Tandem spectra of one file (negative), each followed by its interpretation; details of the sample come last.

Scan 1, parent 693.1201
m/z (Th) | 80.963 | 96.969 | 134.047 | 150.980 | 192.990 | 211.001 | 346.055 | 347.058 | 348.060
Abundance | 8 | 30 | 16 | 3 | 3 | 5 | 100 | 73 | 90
label | - | H2O4P- | C5H4N5- | - | - | C5H8O7P- | - | - | -
Call: Best ion formula, uncertain: C20H27N10O14P2-. RT 1.6 min. CE 35.

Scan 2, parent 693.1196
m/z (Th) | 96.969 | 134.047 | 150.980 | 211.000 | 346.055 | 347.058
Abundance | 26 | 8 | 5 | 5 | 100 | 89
label | H2O4P- | C5H4N5- | C3H4O5P- | C5H8O7P- | - | -
Call: Best ion formula, uncertain: C20H27N10O14P2-. RT 1.6 min. CE 35.

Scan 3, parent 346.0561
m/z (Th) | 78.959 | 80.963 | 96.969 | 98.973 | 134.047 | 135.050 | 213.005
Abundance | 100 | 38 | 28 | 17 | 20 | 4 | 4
label | O3P- | - | H2O4P- | - | C5H4N5- | - | -
Call: adenosine 5'-monophosphate, Nc1ncnc2c1ncn2C1OC(COP(=O)(O)O)C(O)C1O or a close isomer (C10H14N5O7P, [M-H]-). Likely class: Purine nucleotides. RT 1.6 min. CE 35.
Ranked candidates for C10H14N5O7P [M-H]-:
- adenosine 5'-monophosphate, Nc1ncnc2c1ncn2C1OC(COP(=O)(O)O)C(O)C1O: 0.44
- none of these: 0.56

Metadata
Species: Homo sapiens
Acquired on: Thermo Orbitrap Fusion Lumos Tribrid
Preparation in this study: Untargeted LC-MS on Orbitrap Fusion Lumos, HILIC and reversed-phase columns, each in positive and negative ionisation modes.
Material: pre-infusion CD19 CAR-T cells
Clinical group: leukemia
Method: reversed-phase negative mode
Sample: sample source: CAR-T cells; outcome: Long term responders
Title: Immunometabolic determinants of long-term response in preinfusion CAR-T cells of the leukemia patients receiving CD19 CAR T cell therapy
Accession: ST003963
